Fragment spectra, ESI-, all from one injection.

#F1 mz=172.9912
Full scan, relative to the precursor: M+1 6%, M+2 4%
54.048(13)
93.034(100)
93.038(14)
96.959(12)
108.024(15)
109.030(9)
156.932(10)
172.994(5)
Ion C6H5O4S-, likely [M-H]- of C6H6O4S; structure open. Class: Organic sulfuric acids and derivatives. Retention time: 2.3 min. Energy setting: 15.
Assigned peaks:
- 93.034 C6H5O- (loss of SO3)
- 96.959 HO4S- (loss of C6H4)
- 109.030 C6H5O2- (loss of O2S)
Candidates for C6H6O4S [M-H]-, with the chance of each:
- O-phenolsulfonic acid, O=S(=O)(O)c1ccccc1O, p=0.43
- Phenylsulfate, O=S(=O)(O)Oc1ccccc1, p=0.15
- (3-hydroxyphenyl) hydrogen sulfite, O=S(O)Oc1cccc(O)c1, p=0.06
- something else, p=0.36

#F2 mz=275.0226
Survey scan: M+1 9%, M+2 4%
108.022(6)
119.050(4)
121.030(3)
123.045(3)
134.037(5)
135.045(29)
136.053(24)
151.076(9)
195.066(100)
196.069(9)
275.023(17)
[M-H]- of C10H12O7S. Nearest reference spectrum Dihydro-ferulic acid sulfate, COc1cc(CCC(=O)O)ccc1OS(=O)(=O)O; the fit is partial, so an isomer is as likely. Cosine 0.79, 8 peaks. Retention time: 2.2 min. Energy setting: 15.
Assigned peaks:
- 123.045 C7H7O2-
- 135.045 C8H7O2-
- 151.076 C9H11O2-
- 195.066 C10H11O4- (loss of SO3)
- 275.023 C10H11O7S- precursor

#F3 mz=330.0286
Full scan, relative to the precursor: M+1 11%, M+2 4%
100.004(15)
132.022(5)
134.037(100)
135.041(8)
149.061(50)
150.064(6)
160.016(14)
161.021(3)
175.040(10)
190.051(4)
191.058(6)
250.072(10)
Ion C12H12NO8S-, likely [M-H]- of C12H13NO8S; structure open. Class: Carboxylic acids and derivatives. Retention time: 2.1 min. Energy setting: 15.
Assigned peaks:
- 100.004 C3H2NO3-
- 149.061 C9H9O2-
- 175.040 C10H7O3-
- 190.051 C10H8NO3-
- 250.072 C12H12NO5- (loss of SO3)

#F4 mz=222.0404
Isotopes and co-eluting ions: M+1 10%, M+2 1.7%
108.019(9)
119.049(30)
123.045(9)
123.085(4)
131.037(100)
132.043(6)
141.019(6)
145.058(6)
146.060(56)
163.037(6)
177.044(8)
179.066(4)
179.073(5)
C10H8NO5- fits the precursor and fragments; [M-H]- of C10H9NO5. Structure not assigned. Retention time: 2.6 min. Energy setting: 15.
Assigned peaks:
- 119.049 C8H7O-
- 123.045 C7H7O2- (loss of C3HNO3)
- 141.019 C6H5O4- (loss of C4H3NO)

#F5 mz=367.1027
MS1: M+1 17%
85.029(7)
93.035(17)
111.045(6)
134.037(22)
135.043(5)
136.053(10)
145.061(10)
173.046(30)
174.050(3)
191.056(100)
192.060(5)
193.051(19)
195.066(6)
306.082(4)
C17H20O9, [M-H]-: 3-O-Feruloylquinic acid or an isomer (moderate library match). COc1cc(C=CC(=O)OC2CC(O)(C(=O)O)CC(O)C2O)ccc1O. Retention time: 2.5 min. Energy setting: 15.
Assigned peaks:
- 85.029 C4H5O2-
- 93.035 C6H5O-
- 111.045 C6H7O2-
- 173.046 C7H9O5-
- 191.056 C7H11O6-
- 193.051 C10H9O4-

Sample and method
Mass spectrometer: Waters SYNAPT G2-S
